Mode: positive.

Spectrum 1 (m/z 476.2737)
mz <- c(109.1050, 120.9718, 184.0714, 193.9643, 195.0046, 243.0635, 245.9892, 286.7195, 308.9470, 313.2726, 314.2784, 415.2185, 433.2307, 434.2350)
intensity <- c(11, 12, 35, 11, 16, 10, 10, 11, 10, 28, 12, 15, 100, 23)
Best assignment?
The ion is C21H44NNaO7P+. Likely class: Glycerophospholipids. Estimated probability 0.99. RT 6.8 min.
Assigned peaks: 313.2726 C19H37O3+ | 433.2307 C19H39NaO7P+

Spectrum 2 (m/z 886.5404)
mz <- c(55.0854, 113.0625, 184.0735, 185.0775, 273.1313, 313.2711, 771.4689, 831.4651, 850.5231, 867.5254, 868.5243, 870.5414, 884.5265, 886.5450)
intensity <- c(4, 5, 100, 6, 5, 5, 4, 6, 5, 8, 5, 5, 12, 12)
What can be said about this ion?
The ion is C46H81NO13P+. Likely class: Glycerophospholipids. Estimated probability 0.91. RT 7.9 min.
Candidates for C46H80NO13P [M+H]+, with the chance of each: CCCCCC(O)C=CC1OC(O)CC(O)C1CC=CCCCC(=O)OCC(COP(=O)([O-])OCC[N+](C)(C)C)OC(=O)CCCCCCCCc1oc(CCC)c(C)c1C, p=0.10 | CCCCCC(O)C=CC1OC(O)CC(O)C1CC=CCCCC(=O)OC(COC(=O)CCCCCCCCc1oc(CCC)c(C)c1C)COP(=O)([O-])OCC[N+](C)(C)C, p=0.10 | CCCCCC(O)C=CC1C(O)CC(O)C1CC(=O)CCCCC(=O)OCC(COP(=O)([O-])OCC[N+](C)(C)C)OC(=O)CCCCCCCCc1oc(CCC)c(C)c1C, p=0.08 | CCCCCC(O)C=CC1C(O)CC(O)C1CC(=O)CCCCC(=O)OC(COC(=O)CCCCCCCCc1oc(CCC)c(C)c1C)COP(=O)([O-])OCC[N+](C)(C)C, p=0.05 | something else, p=0.67
Assigned peaks: 850.5231 C46H77NO11P+ | 886.5450 precursor

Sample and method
Species: Mus musculus
Instrument: maXis
Preparation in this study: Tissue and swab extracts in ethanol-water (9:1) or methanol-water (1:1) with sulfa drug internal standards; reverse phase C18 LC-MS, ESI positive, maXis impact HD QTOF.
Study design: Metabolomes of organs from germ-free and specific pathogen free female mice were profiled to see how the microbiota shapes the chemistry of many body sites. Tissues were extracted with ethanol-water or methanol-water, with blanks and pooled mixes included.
Genotype: specific pathogen free
Extract: ethanol-water (9:1)
Sex: female
Health: healthy
Method: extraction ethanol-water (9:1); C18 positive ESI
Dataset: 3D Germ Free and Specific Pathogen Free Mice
